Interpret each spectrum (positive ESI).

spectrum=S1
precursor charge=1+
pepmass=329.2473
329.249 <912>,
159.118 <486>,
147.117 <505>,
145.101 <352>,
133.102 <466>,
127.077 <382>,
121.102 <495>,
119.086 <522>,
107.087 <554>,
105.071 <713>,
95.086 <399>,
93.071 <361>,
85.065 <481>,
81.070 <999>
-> Composition C22H33O2+; not identified further. Confidence 1.00. Elutes at 8.7 min.
Peak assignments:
- m/z 329.249 C22H33O2+ (precursor)
- m/z 159.118 C12H15+ loss of C10H18O2
- m/z 147.117 C11H15+ loss of C11H18O2
- m/z 145.101 C11H13+ loss of C11H20O2
- m/z 133.102 C10H13+ loss of C12H20O2
- m/z 121.102 C9H13+
- m/z 119.086 C9H11+
- m/z 107.087 C8H11+
- m/z 105.071 C8H9+
- m/z 95.086 C7H11+
- m/z 93.071 C7H9+
- m/z 85.065 C5H9O+
- m/z 81.070 C6H9+

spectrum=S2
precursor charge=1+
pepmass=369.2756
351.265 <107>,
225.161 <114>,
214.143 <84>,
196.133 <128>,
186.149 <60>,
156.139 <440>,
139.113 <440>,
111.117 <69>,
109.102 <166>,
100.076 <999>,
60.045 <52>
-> Composition C20H37N2O4+; not identified further. Confidence 0.97. Elutes at 8.7 min.
Peak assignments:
- m/z 351.265 C20H35N2O3+ loss of H2O
- m/z 225.161 C12H21N2O2+ loss of C8H16O2
- m/z 156.139 C9H18NO+
- m/z 139.113 C9H15O+
- m/z 111.117 C8H15+
- m/z 109.102 C8H13+
- m/z 100.076 C5H10NO+
- m/z 60.045 C2H6NO+

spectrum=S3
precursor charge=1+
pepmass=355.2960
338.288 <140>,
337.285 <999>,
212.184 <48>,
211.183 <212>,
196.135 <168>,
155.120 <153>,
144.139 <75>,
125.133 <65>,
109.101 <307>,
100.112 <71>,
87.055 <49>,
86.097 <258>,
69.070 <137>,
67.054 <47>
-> C20H39N2O3+; most likely C20H38N2O3 as [M+H]+. No structure assigned. Confidence 0.88. Elutes at 8.7 min.
Peak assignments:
- m/z 337.285 C20H37N2O2+ loss of H2O
- m/z 196.135 C11H18NO2+ loss of C9H21NO
- m/z 155.120 C8H15N2O+
- m/z 144.139 C8H18NO+
- m/z 125.133 C9H17+
- m/z 109.101 C8H13+
- m/z 100.112 C6H14N+
- m/z 86.097 C5H12N+
- m/z 69.070 C5H9+
- m/z 67.054 C5H7+

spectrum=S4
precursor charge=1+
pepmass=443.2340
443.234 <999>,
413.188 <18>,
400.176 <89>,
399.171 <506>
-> Composition C28H31N2O3+; not identified further. Likely class: Benzopyrans. Confidence 1.00. Elutes at 8.6 min.
Peak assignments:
- m/z 443.234 C28H31N2O3+ (precursor)
- m/z 399.171 C25H23N2O3+ loss of C3H8

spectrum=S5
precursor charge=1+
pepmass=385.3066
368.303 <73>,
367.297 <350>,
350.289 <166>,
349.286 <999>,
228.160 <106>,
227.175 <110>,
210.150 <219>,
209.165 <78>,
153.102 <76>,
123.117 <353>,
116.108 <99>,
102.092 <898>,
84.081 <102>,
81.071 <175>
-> C21H41N2O4+; most likely C21H40N2O4 as [M+H]+. No structure assigned. Confidence 0.97. Elutes at 8.8 min.
Peak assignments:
- m/z 367.297 C21H39N2O3+ loss of H2O
- m/z 349.286 C21H37N2O2+ loss of 2 H2O
- m/z 228.160 C12H22NO3+ loss of C9H19NO
- m/z 210.150 C12H20NO2+ loss of C9H21NO2
- m/z 209.165 C12H21N2O+ loss of C9H20O3
- m/z 153.102 C8H13N2O+
- m/z 123.117 C9H15+
- m/z 116.108 C6H14NO+
- m/z 102.092 C5H12NO+
- m/z 84.081 C5H10N+
- m/z 81.071 C6H9+

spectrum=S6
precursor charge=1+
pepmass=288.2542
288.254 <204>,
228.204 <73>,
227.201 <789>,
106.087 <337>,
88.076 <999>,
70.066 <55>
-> Neutral formula C16H33NO3 ([M+H]+); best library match Lauryl diethanolamide, SMILES CCCCCCCCCCCC(=O)N(CCO)CCO. Chain isomers are possible. Elutes at 8.6 min.
Peak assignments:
- m/z 288.254 C16H34NO3+ (precursor)
- m/z 227.201 C14H27O2+ loss of C2H7NO
- m/z 106.087 C4H12NO2+ loss of C12H22O
- m/z 88.076 C4H10NO+
- m/z 70.066 C4H8N+

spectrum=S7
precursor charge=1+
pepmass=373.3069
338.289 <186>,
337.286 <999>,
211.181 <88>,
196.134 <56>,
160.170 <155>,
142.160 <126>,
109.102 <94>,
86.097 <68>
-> C20H41N2O4+; most likely C20H40N2O4 as [M+H]+. No structure assigned. Likely class: Carboxylic acids and derivatives. Confidence 0.97. Elutes at 8.7 min.
Peak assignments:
- m/z 337.286 C20H37N2O2+ loss of 2 H2O
- m/z 211.181 C12H23N2O+ loss of C8H18O3
- m/z 196.134 C11H18NO2+ loss of C9H23NO2
- m/z 160.170 C9H22NO+
- m/z 142.160 C9H20N+
- m/z 109.102 C8H13+
- m/z 86.097 C5H12N+
Ranked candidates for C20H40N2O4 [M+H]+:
- CC(C)CCCCC(=O)NC(CO)C(=O)NC(CC(C)C)C(O)C(C)C (in silico): 0.15
- something else: 0.85

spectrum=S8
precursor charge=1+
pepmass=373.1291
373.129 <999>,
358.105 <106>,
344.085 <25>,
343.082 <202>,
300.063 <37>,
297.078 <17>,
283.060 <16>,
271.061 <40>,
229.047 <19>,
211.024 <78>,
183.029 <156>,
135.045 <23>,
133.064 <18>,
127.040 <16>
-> C20H21O7+; most likely C20H20O7 as [M+H]+. No structure assigned. Confidence 1.00. Elutes at 8.5 min.
Peak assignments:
- m/z 373.129 C20H21O7+ (precursor)
- m/z 358.105 C19H18O7+•
- m/z 343.082 C18H15O7+ loss of C2H6
- m/z 300.063 C16H12O6+•
- m/z 297.078 C17H13O5+ loss of C3H8O2
- m/z 283.060 C16H11O5+ loss of C4H10O2
- m/z 271.061 C15H11O5+ loss of C5H10O2
- m/z 211.024 C9H7O6+ loss of C11H14O
- m/z 183.029 C8H7O5+ loss of C12H14O2
- m/z 135.045 C8H7O2+
- m/z 127.040 C6H7O3+

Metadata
Source: Streptomyces sp. BRA-346
Acquired on: ESI-qQTOF Impact II
Run details: dose: 50 uM; treatment: sodium butyrate; method: positive mode UPLC-MS/MS; extract: ethyl acetate crude extract
Dataset: Streptomyces sp. BRA-346 ChemicalElicitation Sup
Repository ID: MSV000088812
